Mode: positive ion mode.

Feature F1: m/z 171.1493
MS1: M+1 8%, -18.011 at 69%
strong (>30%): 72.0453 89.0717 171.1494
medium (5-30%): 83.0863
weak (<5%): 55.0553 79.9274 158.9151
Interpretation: C9H19N2O+; most likely C9H18N2O as [M+H]+. No structure assigned. It comes off at 0.0 min. Collision energy 30.
Possible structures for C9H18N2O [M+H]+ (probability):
3-Cyclohexyl-1,1-dimethylurea, CN(C)C(=O)NC1CCCCC1 28%
other 72%
Assigned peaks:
55.0553 = C4H7+
72.0453 = C3H6NO+ (C6H13N lost)
83.0863 = C6H11+ (C3H8N2O lost)
89.0717 = C3H9N2O+ (C6H10 lost)
171.1494 = C9H19N2O+ precursor

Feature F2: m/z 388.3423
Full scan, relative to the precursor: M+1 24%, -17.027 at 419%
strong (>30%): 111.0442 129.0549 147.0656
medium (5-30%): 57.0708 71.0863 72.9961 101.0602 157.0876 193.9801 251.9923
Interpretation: [M+NH4]+ of C22H42O4: Di(2-ethylhexyl) adipate, CCCCC(CC)COC(=O)CCCCC(=O)OCC(CC)CCCC. Likely class: Fatty Acyls. It comes off at 0.0 min. Collision energy 30.
Possible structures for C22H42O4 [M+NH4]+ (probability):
Di(2-ethylhexyl) adipate, CCCCC(CC)COC(=O)CCCCC(=O)OCC(CC)CCCC 90%
other 10%
Assigned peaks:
57.0708 = C4H9+
71.0863 = C5H11+
101.0602 = C5H9O2+
111.0442 = C6H7O2+
129.0549 = C6H9O3+
147.0656 = C6H11O4+
157.0876 = C8H13O3+

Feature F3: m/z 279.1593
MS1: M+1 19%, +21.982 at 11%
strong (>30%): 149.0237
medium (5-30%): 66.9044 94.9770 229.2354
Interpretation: The ion is C16H23O4+. Likely class: Benzene and substituted derivatives. It comes off at 0.1 min. Collision energy 30.
Possible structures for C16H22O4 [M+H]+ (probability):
Diisobutyl phthalate, CC(C)COC(=O)c1ccccc1C(=O)OCC(C)C 27%
Dibutyl phthalate, CCCCOC(=O)c1ccccc1C(=O)OCCCC 6%
Octyl hydrogen phthalate, CCCCCCCCOC(=O)c1ccccc1C(=O)O 5%
other 62%
Assigned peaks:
149.0237 = C8H5O3+

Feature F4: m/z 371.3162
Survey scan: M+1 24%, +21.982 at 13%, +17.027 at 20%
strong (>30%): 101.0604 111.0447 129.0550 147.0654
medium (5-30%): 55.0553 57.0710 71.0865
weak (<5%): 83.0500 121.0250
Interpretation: [M+H]+ of Di(2-ethylhexyl) adipate (C22H42O4); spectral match. C(=O)(CCCCC(=O)OCC(CC)CCCC)OCC(CC)CCCC. Belongs to Lipids and lipid-like molecules > Fatty Acyls. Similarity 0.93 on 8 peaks. It comes off at 0.1 min. Collision energy 30.
Assigned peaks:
55.0553 = C4H7+
57.0710 = C4H9+
71.0865 = C5H11+
83.0500 = C5H7O+
101.0604 = C5H9O2+
111.0447 = C6H7O2+
129.0550 = C6H9O3+
147.0654 = C6H11O4+

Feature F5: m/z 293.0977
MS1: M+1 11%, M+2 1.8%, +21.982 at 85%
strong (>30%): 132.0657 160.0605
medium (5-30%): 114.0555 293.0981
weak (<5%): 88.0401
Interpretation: EDTA, C10H16N2O8, [M+H]+, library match (level 2). SMILES O=C(O)CN(CCN(CC(=O)O)CC(=O)O)CC(=O)O. Compound class: Carboxylic acids and derivatives. It comes off at 0.2 min. Collision energy 30.
Assigned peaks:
88.0401 = C3H6NO2+
114.0555 = C5H8NO2+
132.0657 = C5H10NO3+
160.0605 = C6H10NO4+
293.0981 = C10H17N2O8+ precursor

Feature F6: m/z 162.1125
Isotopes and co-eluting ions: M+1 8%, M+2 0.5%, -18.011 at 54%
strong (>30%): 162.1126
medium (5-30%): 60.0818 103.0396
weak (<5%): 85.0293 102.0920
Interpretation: The ion is C7H16NO3+. It comes off at 0.2 min. Collision energy 30.
Assigned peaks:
60.0818 = C3H10N+
85.0293 = C4H5O2+ (C3H11NO lost)
102.0920 = C5H12NO+ (C2H4O2 lost)
103.0396 = C4H7O3+ (C3H9N lost)
162.1126 = C7H16NO3+ precursor

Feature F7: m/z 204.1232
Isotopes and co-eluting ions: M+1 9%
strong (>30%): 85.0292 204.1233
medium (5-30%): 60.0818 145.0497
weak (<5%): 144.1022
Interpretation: The ion is C9H18NO4+. Likely class: Carboxylic acids and derivatives. It comes off at 0.2 min. Collision energy 30.
Assigned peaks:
60.0818 = C3H10N+
85.0292 = C4H5O2+
145.0497 = C6H9O4+ (C3H9N lost)
204.1233 = C9H18NO4+ precursor

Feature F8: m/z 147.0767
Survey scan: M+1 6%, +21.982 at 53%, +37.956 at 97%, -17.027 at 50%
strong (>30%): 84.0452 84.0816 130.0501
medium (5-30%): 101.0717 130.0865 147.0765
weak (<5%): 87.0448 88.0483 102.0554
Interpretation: Neutral formula C5H10N2O3 ([M+H]+); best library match Glutamine, SMILES N=C(O)CCC(N)C(=O)O. Belongs to Organic acids and derivatives / Carboxylic acids and derivatives. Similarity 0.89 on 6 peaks. It comes off at 0.2 min. Collision energy 30.
Assigned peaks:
84.0452 = C4H6NO+ (CH5NO2 lost)
101.0717 = C4H9N2O+ (CH2O2 lost)
102.0554 = C4H8NO2+ (CH3NO lost)
130.0501 = C5H8NO3+ (NH3 lost)
147.0765 = C5H11N2O3+ precursor

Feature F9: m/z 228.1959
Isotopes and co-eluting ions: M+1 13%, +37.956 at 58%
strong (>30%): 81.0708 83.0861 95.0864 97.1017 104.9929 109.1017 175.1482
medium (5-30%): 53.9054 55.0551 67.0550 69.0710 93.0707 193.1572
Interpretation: The ion is C13H26NO2+. It comes off at 0.4 min. Collision energy 30.
Assigned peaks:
55.0551 = C4H7+
67.0550 = C5H7+
69.0710 = C5H9+
81.0708 = C6H9+
83.0861 = C6H11+
93.0707 = C7H9+
95.0864 = C7H11+
97.1017 = C7H13+
109.1017 = C8H13+

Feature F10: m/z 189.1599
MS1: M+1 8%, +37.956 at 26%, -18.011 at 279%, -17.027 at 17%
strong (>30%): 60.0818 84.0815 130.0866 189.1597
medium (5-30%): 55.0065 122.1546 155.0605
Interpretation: The ion is C9H21N2O2+. Likely class: Carboxylic acids and derivatives. It comes off at 0.5 min. Collision energy 30.
Assigned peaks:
60.0818 = C3H10N+
84.0815 = C5H10N+
130.0866 = C6H12NO2+ (C3H9N lost)
189.1597 = C9H21N2O2+ precursor

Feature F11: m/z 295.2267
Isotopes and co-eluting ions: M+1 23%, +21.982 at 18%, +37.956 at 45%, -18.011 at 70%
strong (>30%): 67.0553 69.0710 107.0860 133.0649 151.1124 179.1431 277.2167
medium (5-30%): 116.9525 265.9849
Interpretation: The ion is C18H31O3+. It comes off at 0.6 min. Collision energy 30.
Assigned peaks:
67.0553 = C5H7+
69.0710 = C5H9+
107.0860 = C8H11+
133.0649 = C9H9O+
151.1124 = C10H15O+
277.2167 = C18H29O2+ (H2O lost)

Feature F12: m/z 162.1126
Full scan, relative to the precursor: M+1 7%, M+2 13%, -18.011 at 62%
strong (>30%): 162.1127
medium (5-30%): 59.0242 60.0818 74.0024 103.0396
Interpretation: The ion is C7H16NO3+. It comes off at 0.8 min. Collision energy 30.
Assigned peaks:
60.0818 = C3H10N+
103.0396 = C4H7O3+ (C3H9N lost)
162.1127 = C7H16NO3+ precursor

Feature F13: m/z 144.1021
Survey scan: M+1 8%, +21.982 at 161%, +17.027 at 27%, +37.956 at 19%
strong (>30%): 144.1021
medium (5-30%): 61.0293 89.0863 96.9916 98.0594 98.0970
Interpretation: The ion is C7H14NO2+. It comes off at 0.8 min. Collision energy 30.
Assigned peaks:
61.0293 = C2H5O2+ (C5H9N lost)
98.0970 = C6H12N+ (CH2O2 lost)
144.1021 = C7H14NO2+ precursor

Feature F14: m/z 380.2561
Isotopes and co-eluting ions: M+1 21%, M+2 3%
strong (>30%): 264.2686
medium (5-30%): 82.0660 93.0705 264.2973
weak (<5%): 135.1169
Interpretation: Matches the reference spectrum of SPBP 18:1;O2: C18H38NO5P, ion [M+H]+. Class: sphingoid base phosphate. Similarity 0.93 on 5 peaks. It comes off at 0.9 min. Collision energy 30.
Assigned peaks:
82.0660 = C5H8N+
93.0705 = C7H9+
135.1169 = C10H15+

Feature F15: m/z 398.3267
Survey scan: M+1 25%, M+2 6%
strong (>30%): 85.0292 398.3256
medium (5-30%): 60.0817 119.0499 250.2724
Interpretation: The ion is C23H44NO4+. Likely class: Fatty Acyls. It comes off at 1.0 min. Collision energy 30.
Assigned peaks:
60.0817 = C3H10N+
85.0292 = C4H5O2+
119.0499 = C8H7O+
398.3256 = C23H44NO4+ precursor

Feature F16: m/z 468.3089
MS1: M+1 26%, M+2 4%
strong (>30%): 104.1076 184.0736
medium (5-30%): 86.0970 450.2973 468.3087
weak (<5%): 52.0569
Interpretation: Fragments are those of a lysophosphatidylcholine. Mass fits LPC 14:0, C22H46NO7P, as [M+H]+. It comes off at 1.0 min. Collision energy 30.
Assigned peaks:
86.0970 = C5H12N+
104.1076 = C5H14NO+
184.0736 = C5H15NO4P+
468.3087 = C22H47NO7P+ precursor

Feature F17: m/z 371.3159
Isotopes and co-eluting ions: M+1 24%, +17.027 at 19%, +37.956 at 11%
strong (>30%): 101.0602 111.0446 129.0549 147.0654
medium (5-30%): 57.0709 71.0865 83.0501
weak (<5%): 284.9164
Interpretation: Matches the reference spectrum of Di(2-ethylhexyl) adipate. Formula C22H42O4, ion [M+H]+, structure CCCCC(CC)COC(=O)CCCCC(=O)OCC(CC)CCCC. Compound class: Lipids and lipid-like molecules > Fatty Acyls. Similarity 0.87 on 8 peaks. It comes off at 1.1 min. Collision energy 30.
Assigned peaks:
57.0709 = C4H9+
71.0865 = C5H11+
83.0501 = C5H7O+
101.0602 = C5H9O2+
111.0446 = C6H7O2+
129.0549 = C6H9O3+
147.0654 = C6H11O4+

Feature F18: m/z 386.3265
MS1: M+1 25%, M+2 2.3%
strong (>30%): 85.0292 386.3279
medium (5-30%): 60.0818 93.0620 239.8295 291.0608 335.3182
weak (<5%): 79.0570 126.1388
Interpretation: The ion is C22H44NO4+. Likely class: Fatty Acyls. It comes off at 1.1 min. Collision energy 30.
Assigned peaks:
60.0818 = C3H10N+
85.0292 = C4H5O2+
386.3279 = C22H44NO4+ precursor

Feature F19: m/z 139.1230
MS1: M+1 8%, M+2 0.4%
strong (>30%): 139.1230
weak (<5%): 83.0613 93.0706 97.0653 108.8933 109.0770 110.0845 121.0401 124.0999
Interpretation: C8H15N2+; most likely C8H14N2 as [M+H]+. No structure assigned. It comes off at 1.1 min. Collision energy 30.
Assigned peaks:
83.0613 = C4H7N2+ (C4H8 lost)
93.0706 = C7H9+ (CH6N2 lost)
109.0770 = C6H9N2+ (C2H6 lost)
139.1230 = C8H15N2+ precursor

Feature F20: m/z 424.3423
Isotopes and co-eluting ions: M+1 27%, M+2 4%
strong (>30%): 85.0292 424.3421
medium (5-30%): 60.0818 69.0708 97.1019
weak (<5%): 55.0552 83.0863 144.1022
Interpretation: The ion is C25H46NO4+. Likely class: Fatty Acyls. It comes off at 1.1 min. Collision energy 30.
Assigned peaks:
60.0818 = C3H10N+
69.0708 = C5H9+
83.0863 = C6H11+
85.0292 = C4H5O2+
97.1019 = C7H13+
424.3421 = C25H46NO4+ precursor

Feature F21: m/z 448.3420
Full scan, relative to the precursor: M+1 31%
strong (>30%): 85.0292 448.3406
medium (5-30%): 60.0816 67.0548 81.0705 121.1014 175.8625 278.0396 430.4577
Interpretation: The ion is C27H46NO4+. Likely class: Fatty Acyls. It comes off at 1.1 min. Collision energy 30.
Assigned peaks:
60.0816 = C3H10N+
67.0548 = C5H7+
81.0705 = C6H9+
85.0292 = C4H5O2+
121.1014 = C9H13+
448.3406 = C27H46NO4+ precursor

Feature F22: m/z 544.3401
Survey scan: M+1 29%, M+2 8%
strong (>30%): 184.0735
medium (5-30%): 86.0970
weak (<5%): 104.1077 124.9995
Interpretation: LPC 20:4, C28H50NO7P, [M+H]+; lysophosphatidylcholine by its class-specific fragments. It comes off at 1.1 min. Collision energy 30.
Assigned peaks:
86.0970 = C5H12N+
104.1077 = C5H14NO+
184.0735 = C5H15NO4P+

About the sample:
Organism: Homo sapiens
Acquired on: Thermo Q Exactive Orbitrap
Study design: Untargeted lipidomics of whole blood from patients with maple syrup urine disease (MSUD), MSUD patients after liver transplantation, and healthy controls. The study asks how blood lipid profiles differ between these groups.
Sample: material: whole blood; extract: methanol; method: reversed-phase C18, positive mode; clinical group: healthy control; disease state: Healthy control
Study: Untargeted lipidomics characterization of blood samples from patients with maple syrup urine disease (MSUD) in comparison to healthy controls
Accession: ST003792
